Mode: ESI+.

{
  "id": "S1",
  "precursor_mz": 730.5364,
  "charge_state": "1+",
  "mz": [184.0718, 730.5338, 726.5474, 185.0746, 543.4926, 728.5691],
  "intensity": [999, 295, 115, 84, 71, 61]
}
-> phosphatidylcholine; PC 32:2; C40H76NO8P; [M+H]+. Observed at 15.3 min.

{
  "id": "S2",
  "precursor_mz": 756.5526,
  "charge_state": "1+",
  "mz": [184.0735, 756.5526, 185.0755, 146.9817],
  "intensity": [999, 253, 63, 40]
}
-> Likely formula C42H78NO8P ([M+H]+, ion C42H79NO8P+). (p = 0.97). Observed at 15.4 min.

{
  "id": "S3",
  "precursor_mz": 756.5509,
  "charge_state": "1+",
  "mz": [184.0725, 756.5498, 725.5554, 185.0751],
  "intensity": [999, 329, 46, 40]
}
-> phosphatidylcholine; PC 34:3; C42H78NO8P; [M+H]+. Sum composition; the individual chains are not resolved. Observed at 15.5 min.

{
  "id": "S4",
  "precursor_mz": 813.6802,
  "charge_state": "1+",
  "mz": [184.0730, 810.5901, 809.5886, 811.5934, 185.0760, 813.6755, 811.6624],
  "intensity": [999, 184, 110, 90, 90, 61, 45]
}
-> Likely formula C47H93N2O6P ([M+H]+, ion C47H94N2O6P+). Class: Sphingolipids. (p = 0.94). Observed at 15.6 min.

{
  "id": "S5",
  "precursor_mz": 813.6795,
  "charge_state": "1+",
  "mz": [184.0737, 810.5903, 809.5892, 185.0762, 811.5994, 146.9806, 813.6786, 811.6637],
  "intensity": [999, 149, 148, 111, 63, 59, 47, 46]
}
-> Likely formula C47H93N2O6P ([M+H]+, ion C47H94N2O6P+). (p = 0.94). Observed at 15.6 min.

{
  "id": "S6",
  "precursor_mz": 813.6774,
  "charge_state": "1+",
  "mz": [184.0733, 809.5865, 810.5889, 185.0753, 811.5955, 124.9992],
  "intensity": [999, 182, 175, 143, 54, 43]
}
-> Likely formula C47H93N2O6P ([M+H]+, ion C47H94N2O6P+). Class: Sphingolipids. (p = 0.94). Observed at 15.7 min.

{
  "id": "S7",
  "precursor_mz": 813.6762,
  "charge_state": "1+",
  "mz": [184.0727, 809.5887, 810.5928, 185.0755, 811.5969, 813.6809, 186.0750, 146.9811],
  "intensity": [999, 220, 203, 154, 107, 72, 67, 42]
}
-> Likely formula C47H93N2O6P ([M+H]+, ion C47H94N2O6P+). Class: Sphingolipids. (p = 0.94). Observed at 15.7 min.

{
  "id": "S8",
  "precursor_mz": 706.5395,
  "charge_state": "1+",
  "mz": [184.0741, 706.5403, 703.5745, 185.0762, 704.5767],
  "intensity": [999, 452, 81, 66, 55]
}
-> [M+H]+ of PC 30:0, C38H76NO8P (rule-based lipid annotation). Only the total of carbons and double bonds is known. Observed at 15.7 min.

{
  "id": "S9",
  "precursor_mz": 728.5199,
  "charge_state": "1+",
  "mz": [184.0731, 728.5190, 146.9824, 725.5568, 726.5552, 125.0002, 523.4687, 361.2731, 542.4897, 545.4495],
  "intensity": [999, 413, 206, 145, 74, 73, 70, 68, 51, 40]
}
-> The ion is C38H76NNaO8P+. Class: Glycerophospholipids. This ion alone may not settle the call. (p = 0.98). Observed at 15.7 min.

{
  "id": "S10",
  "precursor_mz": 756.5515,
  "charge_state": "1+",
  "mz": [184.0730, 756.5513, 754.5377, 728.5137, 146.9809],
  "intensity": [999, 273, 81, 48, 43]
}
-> Likely formula C42H78NO8P ([M+H]+, ion C42H79NO8P+). (p = 0.95). Observed at 15.7 min.

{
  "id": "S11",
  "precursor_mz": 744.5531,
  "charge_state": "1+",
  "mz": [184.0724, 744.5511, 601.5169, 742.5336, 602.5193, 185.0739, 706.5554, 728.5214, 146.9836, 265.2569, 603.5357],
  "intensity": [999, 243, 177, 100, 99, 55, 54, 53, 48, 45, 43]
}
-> Likely formula C41H78NO8P ([M+H]+, ion C41H79NO8P+). (p = 0.98). Observed at 15.8 min.
Fragment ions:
  601.5169 = C39H69O4+
  603.5357 = C39H71O4+
  728.5214 = C40H75NO8P+ loss of CH4
  744.5511 = precursor

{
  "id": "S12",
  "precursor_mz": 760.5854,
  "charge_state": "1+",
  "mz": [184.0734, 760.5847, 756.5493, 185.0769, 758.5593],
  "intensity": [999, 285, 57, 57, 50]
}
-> Level 3: PC 34:1 | C42H82NO8P | [M+H]+. Sum composition; the individual chains are not resolved. Observed at 15.8 min.

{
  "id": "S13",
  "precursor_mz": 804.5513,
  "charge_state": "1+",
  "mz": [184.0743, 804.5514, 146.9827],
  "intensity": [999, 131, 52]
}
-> Lipid PC 38:7 (C46H78NO8P, [M+H]+); chains and positions are not fixed. (p = 0.94). Observed at 15.8 min.

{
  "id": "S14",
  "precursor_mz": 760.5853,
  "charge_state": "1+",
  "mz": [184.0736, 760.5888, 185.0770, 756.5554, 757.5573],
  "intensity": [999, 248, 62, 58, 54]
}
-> Lipid: PC 34:1 (C42H82NO8P, [M+H]+). Only the total of carbons and double bonds is known. Observed at 15.8 min.

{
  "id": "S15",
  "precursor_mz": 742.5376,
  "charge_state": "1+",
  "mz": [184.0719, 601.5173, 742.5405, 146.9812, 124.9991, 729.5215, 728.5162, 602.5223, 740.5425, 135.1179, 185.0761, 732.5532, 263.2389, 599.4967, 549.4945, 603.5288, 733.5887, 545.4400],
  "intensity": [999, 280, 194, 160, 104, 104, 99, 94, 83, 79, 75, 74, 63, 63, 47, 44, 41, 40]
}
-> The ion is C41H77NO8P+. Class: Glycerophospholipids. (p = 0.99). Observed at 15.8 min.
Fragment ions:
  135.1179 = C10H15+
  263.2389 = C18H31O+
  601.5173 = C39H69O4+
  728.5162 = C40H75NO8P+ loss of CH2
  742.5405 = precursor

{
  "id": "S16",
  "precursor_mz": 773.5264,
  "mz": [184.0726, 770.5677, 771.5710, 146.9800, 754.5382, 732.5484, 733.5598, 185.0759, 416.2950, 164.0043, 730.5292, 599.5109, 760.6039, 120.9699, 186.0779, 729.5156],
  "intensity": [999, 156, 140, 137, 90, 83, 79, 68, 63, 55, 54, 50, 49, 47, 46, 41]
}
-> Unknown. Observed at 15.9 min.

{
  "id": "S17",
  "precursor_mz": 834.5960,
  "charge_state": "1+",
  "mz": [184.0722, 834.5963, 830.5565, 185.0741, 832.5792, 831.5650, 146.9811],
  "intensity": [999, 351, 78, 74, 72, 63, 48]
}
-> Lipid PC 40:6 (C48H84NO8P, [M+H]+); chains and positions are not fixed. (p = 0.94). Observed at 15.9 min.

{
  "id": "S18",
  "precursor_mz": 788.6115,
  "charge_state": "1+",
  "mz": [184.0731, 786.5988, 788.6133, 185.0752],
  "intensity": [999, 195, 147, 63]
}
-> [M+H]+ of PC 36:1, C44H86NO8P (rule-based lipid annotation). Sum composition; the individual chains are not resolved. Observed at 16.0 min.

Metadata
Organism: Homo sapiens
Acquired on: maXis
Study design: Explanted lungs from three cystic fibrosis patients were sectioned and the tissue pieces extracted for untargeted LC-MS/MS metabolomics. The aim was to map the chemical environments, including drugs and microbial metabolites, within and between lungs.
Sample: material: lung tissue; extract: ethyl acetate:methanol:water 2:2:1; clinical group: cystic fibrosis
Data set: Cystic Fibrosis Human lung tissue
MassIVE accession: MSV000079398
